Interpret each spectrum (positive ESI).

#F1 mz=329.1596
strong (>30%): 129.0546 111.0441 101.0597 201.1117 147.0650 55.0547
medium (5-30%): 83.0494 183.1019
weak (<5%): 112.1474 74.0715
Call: Ion formula C16H25O7+; adduct and structure open. Observed at 3.9 min.
Chance of each structure for C16H26O8 [M+H-H2O]+: 6-[4-(5-carboxypentanoyloxy)butoxy]-6-oxohexanoic acid, O=C(O)CCCCC(=O)OCCCCOC(=O)CCCCC(=O)O, p=0.31; 6-[3-(5-carboxypentanoyloxy)butoxy]-6-oxohexanoic acid, CC(CCOC(=O)CCCCC(=O)O)OC(=O)CCCCC(=O)O, p=0.12; CC(COC(=O)CCCCC(=O)O)COC(=O)CCCCC(=O)O, p=0.12; none of these, p=0.45
Peaks: 55.0547 C4H7+; 83.0494 C5H7O+; 101.0597 C5H9O2+; 111.0441 C6H7O2+; 129.0546 C6H9O3+; 147.0650 C6H11O4+; 183.1019 C10H15O3+; 201.1117 C10H17O4+

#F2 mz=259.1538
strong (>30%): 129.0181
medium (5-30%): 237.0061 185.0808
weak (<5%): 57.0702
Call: Likely formula C13H22O5 ([M+H]+, ion C13H23O5+). Likely class: Keto acids and derivatives. Observed at 7.3 min.
Chance of each structure for C13H22O5 [M+H]+: bis(2-methylpropyl) 3-oxopentanedioate, CC(C)COC(=O)CC(=O)CC(=O)OCC(C)C, p=0.13; dibutyl 3-oxopentanedioate, CCCCOC(=O)CC(=O)CC(=O)OCCCC, p=0.08; dibutyl 2-acetylpropanedioate, CCCCOC(=O)C(C(C)=O)C(=O)OCCCC, p=0.06; bis(2-methylpropyl) 2-acetylpropanedioate, CC(=O)C(C(=O)OCC(C)C)C(=O)OCC(C)C, p=0.05; none of these, p=0.68
Peaks: 57.0702 C4H9+; 129.0181 C5H5O4+; 185.0808 C9H13O4+ loss of C4H10O

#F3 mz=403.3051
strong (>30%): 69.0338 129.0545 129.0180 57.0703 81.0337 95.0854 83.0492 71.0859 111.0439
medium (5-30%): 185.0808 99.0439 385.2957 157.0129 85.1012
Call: Ion formula C22H43O6+; adduct and structure open. Observed at 7.3 min.
Chance of each structure: Span 40, CCCCCCCCCCCCCCCC(=O)OCC(O)C1OCC(O)C1O as [M+H]+, p=0.30; CCCCCCCCCCCCCCCC(=O)OC(CO)C(O)C(O)C(O)CO as [M+H-H2O]+, p=0.16; CCCCCCCCCCCCCCCC(=O)OC(C(O)CO)C(O)C(O)CO as [M+H-H2O]+, p=0.16; 2,3,4,5,6-pentahydroxyhexyl hexadecanoate, CCCCCCCCCCCCCCCC(=O)OCC(O)C(O)C(O)C(O)CO as [M+H-H2O]+, p=0.09; (3,4,5-trihydroxyoxan-2-yl)methyl hexadecanoate, CCCCCCCCCCCCCCCC(=O)OCC1OCC(O)C(O)C1O as [M+H]+, p=0.04; none of these, p=0.25
Peaks: 57.0703 C4H9+; 69.0338 C4H5O+; 71.0859 C5H11+; 81.0337 C5H5O+; 83.0492 C5H7O+; 85.1012 C6H13+; 95.0854 C7H11+; 99.0439 C5H7O2+; 111.0439 C6H7O2+; 129.0180 C5H5O4+; 129.0545 C6H9O3+; 185.0808 C9H13O4+; 385.2957 C22H41O5+ loss of H2O

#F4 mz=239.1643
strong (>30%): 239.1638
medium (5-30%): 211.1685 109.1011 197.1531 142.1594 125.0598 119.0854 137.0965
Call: Ion formula C14H23O3+; adduct and structure open. Observed at 4.2 min.
Peaks: 109.1011 C8H13+; 119.0854 C9H11+; 125.0598 C7H9O2+; 137.0965 C9H13O+; 197.1531 C12H21O2+ loss of C2H2O; 211.1685 C13H23O2+ loss of CO; 239.1638 C14H23O3+ precursor

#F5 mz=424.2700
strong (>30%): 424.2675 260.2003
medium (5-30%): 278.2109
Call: Ion formula C23H38NO6+; adduct and structure open. Observed at 3.7 min.
Peaks: 260.2003 C17H26NO+; 278.2109 C17H28NO2+; 424.2675 C23H38NO6+ precursor

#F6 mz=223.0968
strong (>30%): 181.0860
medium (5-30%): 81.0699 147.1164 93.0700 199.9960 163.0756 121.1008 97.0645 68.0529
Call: Likely formula C12H14O4 ([M+H]+, ion C12H15O4+). Observed at 4.4 min.
Peaks: 81.0699 C6H9+; 93.0700 C7H9+; 97.0645 C6H9O+; 121.1008 C9H13+; 163.0756 C10H11O2+ loss of C2H4O2; 181.0860 C10H13O3+ loss of C2H2O

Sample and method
Species: Homo sapiens
Instrument: Q Exactive
Sample: method: C18 positive mode Q Exactive; clinical group: sleep deprivation; sampling clock time: 11:15; material: blood plasma; time: Visit2; extract: methanol-water (4:1)
Dataset: ONR Primary - Human-Plasma
Repository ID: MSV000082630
